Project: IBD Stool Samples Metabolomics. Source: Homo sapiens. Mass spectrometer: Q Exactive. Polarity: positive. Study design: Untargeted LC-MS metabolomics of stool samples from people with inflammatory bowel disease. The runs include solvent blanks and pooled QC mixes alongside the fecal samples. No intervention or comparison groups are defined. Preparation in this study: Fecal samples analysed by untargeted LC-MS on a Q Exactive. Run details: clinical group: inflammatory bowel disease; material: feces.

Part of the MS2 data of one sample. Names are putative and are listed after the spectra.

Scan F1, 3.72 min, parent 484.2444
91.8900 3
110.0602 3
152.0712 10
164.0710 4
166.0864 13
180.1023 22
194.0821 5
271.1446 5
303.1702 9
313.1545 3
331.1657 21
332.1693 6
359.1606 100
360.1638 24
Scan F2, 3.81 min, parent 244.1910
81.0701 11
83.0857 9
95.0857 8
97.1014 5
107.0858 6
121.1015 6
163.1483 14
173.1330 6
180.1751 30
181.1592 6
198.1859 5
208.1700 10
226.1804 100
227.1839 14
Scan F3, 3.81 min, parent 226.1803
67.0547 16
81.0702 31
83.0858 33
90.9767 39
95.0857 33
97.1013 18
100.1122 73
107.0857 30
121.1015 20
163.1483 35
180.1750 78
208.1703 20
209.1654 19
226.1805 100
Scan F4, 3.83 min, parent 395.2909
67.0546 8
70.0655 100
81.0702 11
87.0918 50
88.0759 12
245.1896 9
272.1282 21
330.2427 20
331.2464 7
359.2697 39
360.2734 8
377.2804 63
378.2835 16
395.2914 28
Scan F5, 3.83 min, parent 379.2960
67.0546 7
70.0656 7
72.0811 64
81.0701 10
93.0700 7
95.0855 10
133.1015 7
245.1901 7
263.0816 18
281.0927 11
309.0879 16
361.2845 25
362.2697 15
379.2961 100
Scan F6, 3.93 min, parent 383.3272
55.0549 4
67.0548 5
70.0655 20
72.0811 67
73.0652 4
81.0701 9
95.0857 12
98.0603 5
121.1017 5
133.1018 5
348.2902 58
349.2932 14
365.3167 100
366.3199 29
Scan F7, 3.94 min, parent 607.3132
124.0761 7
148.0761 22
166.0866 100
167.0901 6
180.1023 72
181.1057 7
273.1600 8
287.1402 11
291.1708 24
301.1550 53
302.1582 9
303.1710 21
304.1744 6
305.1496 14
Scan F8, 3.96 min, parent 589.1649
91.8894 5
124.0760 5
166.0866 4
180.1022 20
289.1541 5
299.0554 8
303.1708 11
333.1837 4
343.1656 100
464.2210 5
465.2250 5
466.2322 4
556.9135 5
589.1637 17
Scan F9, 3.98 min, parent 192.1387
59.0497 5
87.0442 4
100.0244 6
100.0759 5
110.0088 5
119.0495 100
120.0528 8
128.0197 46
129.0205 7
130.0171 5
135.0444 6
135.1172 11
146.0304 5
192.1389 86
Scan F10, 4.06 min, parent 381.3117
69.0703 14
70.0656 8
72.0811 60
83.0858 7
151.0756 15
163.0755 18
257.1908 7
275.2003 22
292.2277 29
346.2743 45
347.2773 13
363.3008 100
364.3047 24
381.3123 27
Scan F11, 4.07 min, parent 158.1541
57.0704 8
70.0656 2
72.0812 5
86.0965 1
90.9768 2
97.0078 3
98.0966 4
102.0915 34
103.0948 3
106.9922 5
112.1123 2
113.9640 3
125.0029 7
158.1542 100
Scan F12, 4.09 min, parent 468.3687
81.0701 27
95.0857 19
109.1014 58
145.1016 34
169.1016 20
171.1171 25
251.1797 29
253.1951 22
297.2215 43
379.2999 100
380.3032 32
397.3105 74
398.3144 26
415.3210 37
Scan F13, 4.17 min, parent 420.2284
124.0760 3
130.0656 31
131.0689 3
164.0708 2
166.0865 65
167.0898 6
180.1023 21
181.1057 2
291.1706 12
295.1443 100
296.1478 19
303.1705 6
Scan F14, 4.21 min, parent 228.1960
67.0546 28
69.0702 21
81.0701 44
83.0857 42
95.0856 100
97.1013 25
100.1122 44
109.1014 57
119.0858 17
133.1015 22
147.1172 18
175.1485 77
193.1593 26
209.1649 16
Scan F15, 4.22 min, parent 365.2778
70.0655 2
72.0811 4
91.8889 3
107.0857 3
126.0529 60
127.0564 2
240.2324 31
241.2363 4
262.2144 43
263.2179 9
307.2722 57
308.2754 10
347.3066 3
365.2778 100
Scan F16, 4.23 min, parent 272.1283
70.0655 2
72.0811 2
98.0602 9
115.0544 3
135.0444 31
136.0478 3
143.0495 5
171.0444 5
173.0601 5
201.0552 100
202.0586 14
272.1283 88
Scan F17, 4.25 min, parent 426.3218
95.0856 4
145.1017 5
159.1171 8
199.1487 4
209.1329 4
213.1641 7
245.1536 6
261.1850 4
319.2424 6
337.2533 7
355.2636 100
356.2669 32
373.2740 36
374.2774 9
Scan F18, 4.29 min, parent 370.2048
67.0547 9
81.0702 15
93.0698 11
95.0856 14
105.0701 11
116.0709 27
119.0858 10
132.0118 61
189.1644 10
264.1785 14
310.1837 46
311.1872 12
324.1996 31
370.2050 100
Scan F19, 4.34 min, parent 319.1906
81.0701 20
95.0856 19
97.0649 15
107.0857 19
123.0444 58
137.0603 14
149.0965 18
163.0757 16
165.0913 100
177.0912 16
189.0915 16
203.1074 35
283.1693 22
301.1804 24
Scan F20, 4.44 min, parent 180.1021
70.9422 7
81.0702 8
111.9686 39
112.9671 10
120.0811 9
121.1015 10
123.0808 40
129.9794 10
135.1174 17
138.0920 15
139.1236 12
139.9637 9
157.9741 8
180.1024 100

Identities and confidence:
F1 (484.2444): C26H34N3O6+; most likely C26H33N3O6 as [M+H]+. No structure assigned. Class: Tetrapyrroles and derivatives.
Assigned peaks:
152.0712: C8H10NO2+
166.0864: C9H12NO2+
180.1023: C10H14NO2+
194.0821: C10H12NO3+
271.1446: C16H19N2O2+
303.1702: C17H23N2O3+ loss of C9H11NO3
331.1657: C18H23N2O4+ loss of C8H11NO2
359.1606: C19H23N2O5+ loss of C7H11NO
F2 (244.1910): C13H26NO3+; most likely C13H25NO3 as [M+H]+. No structure assigned. Class: Fatty Acyls.
Assigned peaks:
81.0701: C6H9+ loss of C7H17NO3
83.0857: C6H11+ loss of C7H15NO3
95.0857: C7H11+ loss of C6H15NO3
97.1014: C7H13+ loss of C6H13NO3
107.0858: C8H11+ loss of C5H15NO3
121.1015: C9H13+ loss of C4H13NO3
163.1483: C12H19+ loss of CH7NO3
173.1330: C13H17+ loss of H9NO3
180.1751: C12H22N+ loss of CH2O2 + H2O
181.1592: C12H21O+ loss of CH5NO2
198.1859: C12H24NO+ loss of CH2O2
208.1700: C13H22NO+ loss of 2 H2O
226.1804: C13H24NO2+ loss of H2O
Possible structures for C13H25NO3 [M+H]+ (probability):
0.21 13-amino-13-oxotridecanoic acid, NC(=O)CCCCCCCCCCCC(=O)O (in silico)
0.79 something else
F3 (226.1803): Composition C13H24NO2+; not identified further.
Assigned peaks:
67.0547: C5H7+ loss of C8H17NO2
81.0702: C6H9+ loss of C7H15NO2
83.0858: C6H11+ loss of C7H13NO2
95.0857: C7H11+ loss of C6H13NO2
97.1013: C7H13+ loss of C6H11NO2
100.1122: C6H14N+ loss of C7H10O2
107.0857: C8H11+ loss of C5H13NO2
121.1015: C9H13+ loss of C4H11NO2
163.1483: C12H19+ loss of CH5NO2
180.1750: C12H22N+ loss of CH2O2
208.1703: C13H22NO+ loss of H2O
226.1805: C13H24NO2+ (precursor)
Possible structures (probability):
0.09 13-amino-13-oxotridecanoic acid, NC(=O)CCCCCCCCCCCC(=O)O as [M+H-H2O]+ (in silico)
0.03 azacyclotetradecane-2,14-dione, O=C1CCCCCCCCCCCC(=O)N1 as [M+H]+
0.03 12-(methylamino)-12-oxododecanoic acid, CNC(=O)CCCCCCCCCCC(=O)O as [M+H-H2O]+
0.85 something else
F4 (395.2909): C22H39N2O4+; most likely C22H38N2O4 as [M+H]+. No structure assigned.
Assigned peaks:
67.0546: C5H7+
70.0655: C4H8N+
81.0702: C6H9+
87.0918: C4H11N2+
88.0759: C4H10NO+
330.2427: C21H32NO2+ loss of CH7NO2
359.2697: C22H35N2O2+ loss of 2 H2O
377.2804: C22H37N2O3+ loss of H2O
395.2914: C22H39N2O4+ (precursor)
F5 (379.2960): C22H39N2O3+; most likely C22H38N2O3 as [M+H]+. No structure assigned.
Assigned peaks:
67.0546: C5H7+
70.0656: C4H8N+
72.0811: C4H10N+
81.0701: C6H9+
93.0700: C7H9+
95.0855: C7H11+
133.1015: C10H13+
245.1901: C17H25O+ loss of C5H14N2O2
361.2845: C22H37N2O2+ loss of H2O
362.2697: C22H36NO3+ loss of NH3
379.2961: C22H39N2O3+ (precursor)
F6 (383.3272): C22H43N2O3+; most likely C22H42N2O3 as [M+H]+. No structure assigned.
Assigned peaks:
55.0549: C4H7+
67.0548: C5H7+
70.0655: C4H8N+
72.0811: C4H10N+
73.0652: C4H9O+
81.0701: C6H9+
95.0857: C7H11+
98.0603: C5H8NO+
121.1017: C9H13+
133.1018: C10H13+
348.2902: C22H38NO2+ loss of H2O + NH3
365.3167: C22H41N2O2+ loss of H2O
F7 (607.3132): Composition C33H43N4O7+; not identified further. Class: Tetrapyrroles and derivatives.
Assigned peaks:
124.0761: C7H10NO+
148.0761: C9H10NO+
166.0866: C9H12NO2+
180.1023: C10H14NO2+
273.1600: C16H21N2O2+
287.1402: C16H19N2O3+
291.1708: C16H23N2O3+
301.1550: C17H21N2O3+
303.1710: C17H23N2O3+
305.1496: C16H21N2O4+
F8 (589.1649): Unknown.
F9 (192.1387): Composition C12H18NO+; not identified further. Class: Benzene and substituted derivatives.
Assigned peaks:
59.0497: C3H7O+ loss of C9H11N
100.0759: C5H10NO+ loss of C7H8
119.0495: C8H7O+ loss of C4H11N
135.1172: C10H15+ loss of C2H3NO
192.1389: C12H18NO+ (precursor)
F10 (381.3117): C22H41N2O3+; most likely C22H40N2O3 as [M+H]+. No structure assigned.
Assigned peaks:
69.0703: C5H9+
70.0656: C4H8N+
72.0811: C4H10N+
83.0858: C6H11+
151.0756: C9H11O2+
163.0755: C10H11O2+
292.2277: C18H30NO2+ loss of C4H11NO
346.2743: C22H36NO2+ loss of H2O + NH3
363.3008: C22H39N2O2+ loss of H2O
381.3123: C22H41N2O3+ (precursor)
F11 (158.1541): Composition C9H20NO+; not identified further.
Assigned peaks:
57.0704: C4H9+ loss of C5H11NO
70.0656: C4H8N+ loss of C5H12O
72.0812: C4H10N+ loss of C5H10O
86.0965: C5H12N+ loss of C4H8O
98.0966: C6H12N+ loss of C3H8O
102.0915: C5H12NO+ loss of C4H8
112.1123: C7H14N+ loss of C2H6O
158.1542: C9H20NO+ (precursor)
F12 (468.3687): C27H50NO5+; most likely C27H46O5 as [M+NH4]+. No structure assigned. Class: Steroids and steroid derivatives.
Assigned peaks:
81.0701: C6H9+
95.0857: C7H11+
109.1014: C8H13+
145.1016: C11H13+
169.1016: C13H13+
171.1171: C13H15+
251.1797: C19H23+
253.1951: C19H25+
379.2999: C27H39O+ loss of H11NO4
397.3105: C27H41O2+ loss of H9NO3
415.3210: C27H43O3+ loss of 2 H2O + NH3
F13 (420.2284): Tentative composition C25H30N3O3+.
Assigned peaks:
130.0656: C9H8N+
166.0865: C9H12NO2+
180.1023: C10H14NO2+
291.1706: C16H23N2O3+ loss of C9H7N
295.1443: C18H19N2O2+ loss of C7H11NO
303.1705: C17H23N2O3+ loss of C8H7N
F14 (228.1960): Composition C13H26NO2+; not identified further.
Assigned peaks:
67.0546: C5H7+ loss of C8H19NO2
69.0702: C5H9+ loss of C8H17NO2
81.0701: C6H9+ loss of C7H17NO2
83.0857: C6H11+ loss of C7H15NO2
95.0856: C7H11+ loss of C6H15NO2
97.1013: C7H13+ loss of C6H13NO2
100.1122: C6H14N+ loss of C7H12O2
109.1014: C8H13+ loss of C5H13NO2
119.0858: C9H11+ loss of C4H15NO2
133.1015: C10H13+ loss of C3H13NO2
147.1172: C11H15+ loss of C2H11NO2
175.1485: C13H19+ loss of 2 H2O + NH3
193.1593: C13H21O+ loss of H2O + NH3
F15 (365.2778): [M+Na]+ of C19H38N2O3: Lauramidopropyl betaine, CCCCCCCCCCCC(=O)NCCC[N+](C)(C)CC(=O)[O-], or an isomer much like it. Class: Carboxylic acids and derivatives.
Assigned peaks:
72.0811: C4H10N+
107.0857: C8H11+
126.0529: C4H9NNaO2+
240.2324: C15H30NO+ loss of C4H8NNaO2
262.2144: C15H29NNaO+ loss of C4H9NO2
307.2722: C17H36N2NaO+ loss of C2H2O2
365.2778: C19H38N2NaO3+ (precursor)
Possible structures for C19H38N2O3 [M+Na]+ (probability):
0.91 Lauramidopropyl betaine, CCCCCCCCCCCC(=O)NCCC[N+](C)(C)CC(=O)[O-]
0.09 something else
F16 (272.1283): Neutral formula C16H17NO3 ([M+H]+); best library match Piperyline, SMILES O1COc2cc(C=CC=CC(=O)N3CCCC3)ccc21. (Organoheterocyclic compounds > Benzodioxoles).
Assigned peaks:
98.0602: C5H8NO+ (piece *C(=O)N1CCCC1)
115.0544: C9H7+ loss of C7H11NO3
135.0444: C8H7O2+ loss of C8H11NO
143.0495: C10H7O+ loss of C6H11NO2
171.0444: C11H7O2+ loss of C5H11NO
173.0601: C11H9O2+ (piece *C=CC=Cc1ccc2c(c1)OCO2)
201.0552: C12H9O3+ (piece *C(=O)C=CC=Cc1ccc2c(c1)OCO2)
272.1283: C16H18NO3+ (precursor)
F17 (426.3218): [M+NH4]+ of cholic acid (C24H40O5); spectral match. CC(CCC(=O)O)C1CCC2C3C(O)CC4CC(O)CCC4(C)C3CC(O)C12C. Class: Lipids and lipid-like molecules / Steroids and steroid derivatives.
Assigned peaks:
95.0856: C7H11+
145.1017: C11H13+
159.1171: C12H15+
199.1487: C15H19+
209.1329: C16H17+
213.1641: C16H21+
337.2533: C24H33O+ loss of H11NO4
355.2636: C24H35O2+ loss of H9NO3
373.2740: C24H37O3+ loss of 2 H2O + NH3
F18 (370.2048): C19H32NO4S+; most likely C19H31NO4S as [M+H]+. No structure assigned. Class: Carboxylic acids and derivatives.
Assigned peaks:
67.0547: C5H7+
81.0702: C6H9+
93.0698: C7H9+
95.0856: C7H11+
105.0701: C8H9+
116.0709: C5H10NO2+
119.0858: C9H11+
132.0118: C4H6NO2S+
189.1644: C14H21+ loss of C5H11NO4S
264.1785: C16H26NS+ loss of C3H6O4
310.1837: C17H28NO2S+ loss of C2H4O2
324.1996: C18H30NO2S+ loss of CH2O2
370.2050: C19H32NO4S+ (precursor)
F19 (319.1906): Composition C19H27O4+; not identified further.
Assigned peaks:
81.0701: C6H9+
95.0856: C7H11+
97.0649: C6H9O+
107.0857: C8H11+
123.0444: C7H7O2+ loss of C12H20O2
137.0603: C8H9O2+ loss of C11H18O2
149.0965: C10H13O+ loss of C9H14O3
163.0757: C10H11O2+ loss of C9H16O2
165.0913: C10H13O2+ loss of C9H14O2
177.0912: C11H13O2+ loss of C8H14O2
189.0915: C12H13O2+ loss of C7H14O2
203.1074: C13H15O2+ loss of C6H12O2
283.1693: C19H23O2+ loss of 2 H2O
301.1804: C19H25O3+ loss of H2O
F20 (180.1021): Composition C10H14NO2+; not identified further.
Assigned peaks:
81.0702: C6H9+ loss of C4H5NO2
120.0811: C8H10N+ loss of C2H4O2
121.1015: C9H13+ loss of CHNO2
123.0808: C8H11O+ loss of C2H3NO
138.0920: C8H12NO+ loss of C2H2O
180.1024: C10H14NO2+ (precursor)
